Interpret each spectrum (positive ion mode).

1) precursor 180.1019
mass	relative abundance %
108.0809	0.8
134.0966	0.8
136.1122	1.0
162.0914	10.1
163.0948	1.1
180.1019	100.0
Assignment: The ion is C10H14NO2+. May be an in-source fragment. Confidence 1.00. RT = 2.1 min.
Peak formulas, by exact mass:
- 108.0809: C7H10N+ loss of C3H4O2
- 134.0966: C9H12N+ loss of CH2O2
- 136.1122: C9H14N+ loss of CO2
- 162.0914: C10H12NO+ loss of H2O
- 180.1019: C10H14NO2+ precursor

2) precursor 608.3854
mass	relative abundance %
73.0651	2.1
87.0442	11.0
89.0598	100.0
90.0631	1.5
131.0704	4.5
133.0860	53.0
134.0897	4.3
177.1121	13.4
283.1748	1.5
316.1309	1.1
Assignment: Level 3: C26H54O14 | [M+NH4]+ | HO-PEG13-OH or isomer | OCCOCCOCCOCCOCCOCCOCCOCCOCCOCCOCCOCCOCCO. RT = 2.1 min.
Peak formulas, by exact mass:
- 73.0651: C4H9O+
- 87.0442: C4H7O2+
- 89.0598: C4H9O2+
- 133.0860: C6H13O3+
- 177.1121: C8H17O4+

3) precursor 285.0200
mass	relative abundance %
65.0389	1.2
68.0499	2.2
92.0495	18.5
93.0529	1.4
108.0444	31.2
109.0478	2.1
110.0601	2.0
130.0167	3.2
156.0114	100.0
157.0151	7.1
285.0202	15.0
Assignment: C10H9ClN4O2S, seen as [M+H]+. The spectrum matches Sulfachloropyridazine, Nc1ccc(S(=O)(=O)Nc2ccc(Cl)nn2)cc1 (MSI level 2). Could also be Sulfaclozine (Nc1ccc(S(=O)(=O)Nc2cncc(Cl)n2)cc1). RT = 2.2 min.
Peak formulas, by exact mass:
- 65.0389: C5H5+
- 68.0499: C4H6N+
- 92.0495: C6H6N+
- 108.0444: C6H6NO+
- 110.0601: C6H8NO+
- 130.0167: C4H5ClN3+
- 156.0114: C6H6NO2S+
- 285.0202: C10H10ClN4O2S+ precursor

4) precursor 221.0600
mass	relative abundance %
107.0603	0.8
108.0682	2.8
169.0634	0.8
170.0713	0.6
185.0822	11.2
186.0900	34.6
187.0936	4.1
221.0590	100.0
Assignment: C10H10ClN4+; most likely C10H9ClN4 as [M+H]+. No structure assigned. Confidence 0.98. RT = 2.2 min.
Peak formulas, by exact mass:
- 185.0822: C10H9N4+ loss of HCl
- 186.0900: C10H10N4+•
- 221.0590: C10H10ClN4+ precursor
Possible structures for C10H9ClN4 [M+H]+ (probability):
- 4-N-(6-chloropyridazin-3-yl)benzene-1,4-diamine, Nc1ccc(Nc2ccc(Cl)nn2)cc1: 25%
- 4-N-(5-chloropyrimidin-2-yl)benzene-1,4-diamine, Nc1ccc(Nc2ncc(Cl)cn2)cc1: 4%
- Nc1ccc(Nc2nccc(Cl)n2)cc1 (in silico): 3%
- something else: 68%

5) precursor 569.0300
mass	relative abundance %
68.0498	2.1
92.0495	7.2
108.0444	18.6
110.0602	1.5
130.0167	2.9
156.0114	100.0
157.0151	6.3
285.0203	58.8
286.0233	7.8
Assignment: The ion is C20H19Cl2N8O4S2+. Class: Benzene and substituted derivatives. Confidence 1.00. RT = 2.2 min.
Peak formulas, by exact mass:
- 92.0495: C6H6N+
- 108.0444: C6H6NO+

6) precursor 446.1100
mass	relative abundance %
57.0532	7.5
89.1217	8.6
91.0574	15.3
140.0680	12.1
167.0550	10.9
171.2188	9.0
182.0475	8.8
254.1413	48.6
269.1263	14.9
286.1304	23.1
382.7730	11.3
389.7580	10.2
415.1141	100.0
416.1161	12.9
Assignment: No confident match or formula. RT = 2.2 min

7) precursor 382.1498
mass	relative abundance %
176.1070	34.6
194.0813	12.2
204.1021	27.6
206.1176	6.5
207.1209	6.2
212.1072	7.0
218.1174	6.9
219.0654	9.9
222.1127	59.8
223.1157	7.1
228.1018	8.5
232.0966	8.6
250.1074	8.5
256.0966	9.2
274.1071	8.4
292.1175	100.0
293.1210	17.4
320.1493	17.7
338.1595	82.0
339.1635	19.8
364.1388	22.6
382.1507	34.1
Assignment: The ion is C18H24NO8+. Confidence 0.92. RT = 2.2 min.
Peak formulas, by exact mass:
- 176.1070: C11H14NO+
- 194.0813: C10H12NO3+
- 204.1021: C12H14NO2+
- 206.1176: C12H16NO2+
- 212.1072: C14H14NO+
- 218.1174: C13H16NO2+
- 219.0654: C12H11O4+
- 222.1127: C12H16NO3+
- 228.1018: C14H14NO2+
- 232.0966: C13H14NO3+
- 250.1074: C13H16NO4+
- 256.0966: C15H14NO3+
- 274.1071: C15H16NO4+
- 292.1175: C15H18NO5+ loss of C3H6O3
- 320.1493: C17H22NO5+ loss of CH2O3
- 338.1595: C17H24NO6+ loss of CO2
- 364.1388: C18H22NO7+ loss of H2O
- 382.1507: C18H24NO8+ precursor

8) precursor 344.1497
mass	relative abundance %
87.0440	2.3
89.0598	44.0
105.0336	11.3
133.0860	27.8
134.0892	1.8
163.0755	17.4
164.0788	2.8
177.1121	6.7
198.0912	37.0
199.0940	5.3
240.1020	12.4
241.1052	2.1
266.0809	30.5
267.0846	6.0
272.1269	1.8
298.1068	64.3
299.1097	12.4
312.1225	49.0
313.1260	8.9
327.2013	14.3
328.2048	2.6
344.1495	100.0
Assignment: C19H22NO5+; most likely C19H21NO5 as [M+H]+. No structure assigned. Confidence 0.93. RT = 2.2 min.
Peak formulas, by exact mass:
- 105.0336: C7H5O+
- 163.0755: C10H11O2+
- 198.0912: C13H12NO+
- 240.1020: C15H14NO2+
- 266.0809: C16H12NO3+ loss of C3H10O2
- 298.1068: C17H16NO4+ loss of C2H6O
- 312.1225: C18H18NO4+ loss of CH4O
- 344.1495: C19H22NO5+ precursor

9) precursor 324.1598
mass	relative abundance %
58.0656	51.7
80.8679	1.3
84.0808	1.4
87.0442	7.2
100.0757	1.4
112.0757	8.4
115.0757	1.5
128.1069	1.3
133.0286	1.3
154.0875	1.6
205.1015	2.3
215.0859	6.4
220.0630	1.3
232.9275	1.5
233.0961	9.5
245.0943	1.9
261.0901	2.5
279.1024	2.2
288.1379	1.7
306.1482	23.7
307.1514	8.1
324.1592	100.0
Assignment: C20H22NO3+; most likely C20H21NO3 as [M+H]+. No structure assigned. Confidence 0.90. RT = 2.3 min.
Peak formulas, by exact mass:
- 58.0656: C3H8N+
- 87.0442: C4H7O2+
- 112.0757: C6H10NO+
- 205.1015: C16H13+
- 215.0859: C17H11+
- 233.0961: C17H13O+ loss of C3H9NO2
- 261.0901: C18H13O2+ loss of C2H9NO
- 279.1024: C18H15O3+ loss of C2H7N
- 306.1482: C20H20NO2+ loss of H2O
- 324.1592: C20H22NO3+ precursor

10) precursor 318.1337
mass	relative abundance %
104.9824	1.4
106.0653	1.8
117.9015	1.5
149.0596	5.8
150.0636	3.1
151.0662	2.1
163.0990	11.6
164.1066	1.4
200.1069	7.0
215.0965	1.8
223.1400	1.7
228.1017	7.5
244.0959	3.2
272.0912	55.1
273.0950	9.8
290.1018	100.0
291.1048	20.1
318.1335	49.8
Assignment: C17H20NO5+; most likely C17H19NO5 as [M+H]+. No structure assigned. Confidence 0.88. RT = 2.3 min.
Peak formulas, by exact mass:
- 149.0596: C9H9O2+
- 163.0990: C10H13NO+•
- 200.1069: C13H14NO+
- 228.1017: C14H14NO2+ loss of C3H6O3
- 272.0912: C15H14NO4+ loss of C2H6O
- 290.1018: C15H16NO5+ loss of C2H4
- 318.1335: C17H20NO5+ precursor

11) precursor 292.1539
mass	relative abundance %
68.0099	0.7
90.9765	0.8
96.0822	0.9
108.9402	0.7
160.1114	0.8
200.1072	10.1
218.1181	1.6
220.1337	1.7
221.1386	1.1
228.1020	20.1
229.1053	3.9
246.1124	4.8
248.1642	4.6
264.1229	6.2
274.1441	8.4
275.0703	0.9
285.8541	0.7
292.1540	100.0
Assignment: C16H22NO4+; most likely C16H21NO4 as [M+H]+. No structure assigned. Confidence 0.95. RT = 2.3 min.
Peak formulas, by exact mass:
- 160.1114: C11H14N+
- 200.1072: C13H14NO+ loss of C3H8O3
- 218.1181: C13H16NO2+ loss of C3H6O2
- 220.1337: C13H18NO2+ loss of C3H4O2
- 228.1020: C14H14NO2+ loss of C2H8O2
- 246.1124: C14H16NO3+ loss of C2H6O
- 248.1642: C15H22NO2+ loss of CO2
- 264.1229: C14H18NO4+ loss of C2H4
- 274.1441: C16H20NO3+ loss of H2O
- 292.1540: C16H22NO4+ precursor

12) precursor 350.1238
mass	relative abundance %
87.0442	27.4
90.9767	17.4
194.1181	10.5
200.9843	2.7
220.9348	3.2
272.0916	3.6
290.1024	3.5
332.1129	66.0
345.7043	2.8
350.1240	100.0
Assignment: Level 4: C17H20NO7+. RT = 2.4 min.
Peak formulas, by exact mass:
- 87.0442: C4H7O2+
- 194.1181: C11H16NO2+
- 272.0916: C15H14NO4+ loss of C2H6O3
- 290.1024: C15H16NO5+ loss of C2H4O2
- 332.1129: C17H18NO6+ loss of H2O
- 350.1240: C17H20NO7+ precursor

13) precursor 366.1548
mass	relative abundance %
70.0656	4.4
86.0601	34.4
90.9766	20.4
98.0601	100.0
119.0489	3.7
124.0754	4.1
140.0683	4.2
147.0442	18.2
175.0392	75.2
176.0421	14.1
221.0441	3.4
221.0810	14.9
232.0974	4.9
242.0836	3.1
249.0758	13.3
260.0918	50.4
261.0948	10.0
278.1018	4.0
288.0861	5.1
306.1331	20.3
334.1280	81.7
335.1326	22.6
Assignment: C18H24NO7+; most likely C18H23NO7 as [M+H]+. No structure assigned. Confidence 0.93. RT = 2.4 min.
Peak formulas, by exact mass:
- 70.0656: C4H8N+
- 86.0601: C4H8NO+
- 98.0601: C5H8NO+
- 124.0754: C7H10NO+
- 147.0442: C9H7O2+
- 175.0392: C10H7O3+
- 221.0810: C12H13O4+
- 232.0974: C13H14NO3+
- 249.0758: C13H13O5+
- 260.0918: C14H14NO4+
- 288.0861: C15H14NO5+ loss of C3H10O2
- 306.1331: C16H20NO5+ loss of C2H4O2
- 334.1280: C17H20NO6+ loss of CH4O

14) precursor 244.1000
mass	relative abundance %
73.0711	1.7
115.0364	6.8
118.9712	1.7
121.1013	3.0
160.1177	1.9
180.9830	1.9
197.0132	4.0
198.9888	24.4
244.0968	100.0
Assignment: No annotation. RT = 2.4 min

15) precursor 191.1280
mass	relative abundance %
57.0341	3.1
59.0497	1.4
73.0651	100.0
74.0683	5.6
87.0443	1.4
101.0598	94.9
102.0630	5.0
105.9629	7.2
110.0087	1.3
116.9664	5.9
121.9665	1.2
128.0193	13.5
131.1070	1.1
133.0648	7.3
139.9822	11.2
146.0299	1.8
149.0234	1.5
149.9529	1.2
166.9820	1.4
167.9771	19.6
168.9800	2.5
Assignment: C9H19O4+; most likely C9H18O4 as [M+H]+. No structure assigned. Confidence 0.93. RT = 2.5 min.
Peak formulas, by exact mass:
- 73.0651: C4H9O+
- 101.0598: C5H9O2+ loss of C4H10O2
Possible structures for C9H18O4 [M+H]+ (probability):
- 1-(1-methoxypropan-2-yloxy)propan-2-yl acetate, COCC(C)OCC(C)OC(C)=O: 35%
- something else: 65%

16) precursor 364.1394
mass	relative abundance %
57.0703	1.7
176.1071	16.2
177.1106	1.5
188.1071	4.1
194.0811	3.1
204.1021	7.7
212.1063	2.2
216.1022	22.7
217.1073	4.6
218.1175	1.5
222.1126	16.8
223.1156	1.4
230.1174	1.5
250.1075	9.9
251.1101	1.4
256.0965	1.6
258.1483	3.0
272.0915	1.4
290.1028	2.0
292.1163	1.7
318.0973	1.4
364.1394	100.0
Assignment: The ion is C18H22NO7+. Confidence 0.95. RT = 2.5 min.
Peak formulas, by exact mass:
- 57.0703: C4H9+
- 176.1071: C11H14NO+
- 188.1071: C12H14NO+
- 194.0811: C10H12NO3+
- 204.1021: C12H14NO2+
- 212.1063: C14H14NO+
- 216.1022: C13H14NO2+
- 218.1175: C13H16NO2+
- 222.1126: C12H16NO3+
- 230.1174: C14H16NO2+
- 250.1075: C13H16NO4+
- 256.0965: C15H14NO3+
- 258.1483: C16H20NO2+
- 272.0915: C15H14NO4+ loss of C3H8O3
- 290.1028: C15H16NO5+ loss of C3H6O2
- 292.1163: C15H18NO5+ loss of C3H4O2
- 318.0973: C16H16NO6+ loss of C2H6O
- 364.1394: C18H22NO7+ precursor

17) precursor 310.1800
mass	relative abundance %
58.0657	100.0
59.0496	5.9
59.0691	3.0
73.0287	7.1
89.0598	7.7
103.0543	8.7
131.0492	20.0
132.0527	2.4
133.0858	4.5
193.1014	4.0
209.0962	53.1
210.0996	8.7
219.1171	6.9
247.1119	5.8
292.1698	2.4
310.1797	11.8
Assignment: The ion is C20H24NO2+. Confidence 1.00. RT = 2.5 min.
Peak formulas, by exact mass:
- 58.0657: C3H8N+
- 59.0496: C3H7O+
- 73.0287: C3H5O2+
- 103.0543: C8H7+
- 131.0492: C9H7O+
- 193.1014: C15H13+
- 209.0962: C15H13O+
- 219.1171: C17H15+ loss of C3H9NO2
- 247.1119: C18H15O+ loss of C2H9NO
- 310.1797: C20H24NO2+ precursor

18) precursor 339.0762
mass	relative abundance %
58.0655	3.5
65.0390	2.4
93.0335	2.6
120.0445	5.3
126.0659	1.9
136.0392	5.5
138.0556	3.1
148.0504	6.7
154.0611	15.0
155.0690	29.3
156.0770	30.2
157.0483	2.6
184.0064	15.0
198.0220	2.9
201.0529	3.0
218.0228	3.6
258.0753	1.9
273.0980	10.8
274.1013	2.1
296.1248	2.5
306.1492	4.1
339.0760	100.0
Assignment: C13H15N4O5S+; most likely C13H14N4O5S as [M+H]+. No structure assigned. Confidence 1.00. RT = 2.5 min.
Peak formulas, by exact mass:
- 58.0655: C3H8N+
- 65.0390: C5H5+
- 93.0335: C6H5O+
- 120.0445: C7H6NO+
- 126.0659: C5H8N3O+
- 136.0392: C7H6NO2+
- 138.0556: C7H8NO2+
- 148.0504: C7H6N3O+
- 154.0611: C6H8N3O2+
- 155.0690: C6H9N3O2+•
- 156.0770: C6H10N3O2+
- 184.0064: C7H6NO3S+
- 198.0220: C8H8NO3S+
- 218.0228: C6H8N3O4S+
- 273.0980: C13H13N4O3+ loss of H2O2S
- 339.0760: C13H15N4O5S+ precursor
Possible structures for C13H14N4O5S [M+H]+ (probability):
- COc1cc(NS(=O)(=O)c2ccc(NC=O)cc2)nc(OC)n1: 49%
- COc1cc(OC)nc(NS(=O)(=O)c2ccc(NC=O)cc2)n1 (in silico): 6%
- something else: 45%

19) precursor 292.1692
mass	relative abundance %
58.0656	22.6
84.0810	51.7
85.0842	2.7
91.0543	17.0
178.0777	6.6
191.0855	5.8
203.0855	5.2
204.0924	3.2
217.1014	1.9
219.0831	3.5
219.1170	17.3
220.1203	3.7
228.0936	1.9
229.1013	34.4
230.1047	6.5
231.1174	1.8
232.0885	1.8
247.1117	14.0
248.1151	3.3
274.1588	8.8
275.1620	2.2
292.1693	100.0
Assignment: C20H22NO+; most likely C20H21NO as [M+H]+. No structure assigned. Confidence 0.91. RT = 2.6 min.
Peak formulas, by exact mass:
- 58.0656: C3H8N+
- 84.0810: C5H10N+
- 91.0543: C7H7+
- 178.0777: C14H10+•
- 191.0855: C15H11+
- 203.0855: C16H11+ loss of C4H11NO
- 219.1170: C17H15+ loss of C3H7NO
- 229.1013: C18H13+ loss of C2H9NO
- 247.1117: C18H15O+ loss of C2H7N
- 274.1588: C20H20N+ loss of H2O
- 292.1693: C20H22NO+ precursor
Possible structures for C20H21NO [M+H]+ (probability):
- CN(C)CCC=C1c2ccccc2C2OC2c2ccccc21: 24%
- CN(C)CCC=C1c2ccccc2CC(=O)c2ccccc21 (in silico): 14%
- something else: 62%

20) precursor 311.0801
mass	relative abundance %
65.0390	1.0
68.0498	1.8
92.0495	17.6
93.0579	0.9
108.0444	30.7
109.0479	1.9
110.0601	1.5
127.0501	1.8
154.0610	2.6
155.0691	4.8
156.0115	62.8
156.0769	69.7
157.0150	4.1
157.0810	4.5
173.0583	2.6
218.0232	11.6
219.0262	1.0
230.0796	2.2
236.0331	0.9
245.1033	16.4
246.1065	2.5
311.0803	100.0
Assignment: Level 2: Sulfadimethoxine | C12H14N4O4S | [M+H]+ | COc1cc(NS(=O)(=O)c2ccc(N)cc2)nc(OC)n1 Alternative with the same formula: Sulfadoxine (COc1ncnc(NS(=O)(=O)c2ccc(N)cc2)c1OC). RT = 2.6 min.
Peak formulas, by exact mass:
- 65.0390: C5H5+
- 92.0495: C6H6N+
- 108.0444: C6H6NO+
- 110.0601: C6H8NO+
- 127.0501: C5H7N2O2+
- 154.0610: C6H8N3O2+
- 156.0115: C6H6NO2S+
- 156.0769: C6H10N3O2+
- 218.0232: C6H8N3O4S+ loss of C6H7N
- 245.1033: C12H13N4O2+ loss of H2O2S
- 311.0803: C12H15N4O4S+ precursor

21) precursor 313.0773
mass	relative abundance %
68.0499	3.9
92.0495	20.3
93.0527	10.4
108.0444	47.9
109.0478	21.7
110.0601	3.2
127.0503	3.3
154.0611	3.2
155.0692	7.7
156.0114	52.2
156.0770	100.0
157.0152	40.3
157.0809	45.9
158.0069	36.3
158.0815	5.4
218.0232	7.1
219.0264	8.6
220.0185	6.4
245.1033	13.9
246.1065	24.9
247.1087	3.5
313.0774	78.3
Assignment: No annotation. RT = 2.6 min

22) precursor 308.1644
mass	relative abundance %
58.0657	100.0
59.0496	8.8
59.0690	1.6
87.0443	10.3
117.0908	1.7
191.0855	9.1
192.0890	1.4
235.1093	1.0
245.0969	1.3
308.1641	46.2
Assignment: The ion is C20H22NO2+. Confidence 0.96. RT = 2.7 min.
Peak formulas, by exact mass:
- 58.0657: C3H8N+
- 59.0496: C3H7O+
- 87.0443: C4H7O2+
- 191.0855: C15H11+
- 308.1641: C20H22NO2+ precursor

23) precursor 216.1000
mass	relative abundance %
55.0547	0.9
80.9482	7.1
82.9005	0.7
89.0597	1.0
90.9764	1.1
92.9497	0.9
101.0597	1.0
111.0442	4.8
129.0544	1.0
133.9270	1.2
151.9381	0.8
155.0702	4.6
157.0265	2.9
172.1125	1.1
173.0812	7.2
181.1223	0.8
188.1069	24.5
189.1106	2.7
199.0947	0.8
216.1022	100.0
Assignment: No annotation. RT = 2.7 min

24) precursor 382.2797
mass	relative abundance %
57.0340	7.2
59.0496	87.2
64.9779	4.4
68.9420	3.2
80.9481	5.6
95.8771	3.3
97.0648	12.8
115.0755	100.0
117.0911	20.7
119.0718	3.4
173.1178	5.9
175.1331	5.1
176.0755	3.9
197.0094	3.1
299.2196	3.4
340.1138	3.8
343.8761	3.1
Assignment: C18H40NO7+; most likely C18H36O7 as [M+NH4]+. No structure assigned. Class: Organooxygen compounds. Confidence 0.97. RT = 2.8 min.
Peak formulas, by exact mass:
- 57.0340: C3H5O+
- 59.0496: C3H7O+
- 97.0648: C6H9O+
- 115.0755: C6H11O2+
- 117.0911: C6H13O2+
- 173.1178: C9H17O3+
- 175.1331: C9H19O3+

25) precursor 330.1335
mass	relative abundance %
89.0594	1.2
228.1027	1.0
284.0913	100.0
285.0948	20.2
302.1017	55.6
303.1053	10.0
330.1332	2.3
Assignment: C18H20NO5+; most likely C18H19NO5 as [M+H]+. No structure assigned. Confidence 0.98. RT = 2.8 min.
Peak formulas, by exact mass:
- 284.0913: C16H14NO4+ loss of C2H6O
- 302.1017: C16H16NO5+ loss of C2H4
- 330.1332: C18H20NO5+ precursor

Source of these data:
Source: Homo sapiens
Mass spectrometer: Q Exactive
Method: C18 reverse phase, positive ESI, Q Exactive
Run type: standard
Extract: ethanol-water (9:1)
Keywords: SEED, untargeted metabolomics, fecal
Accession: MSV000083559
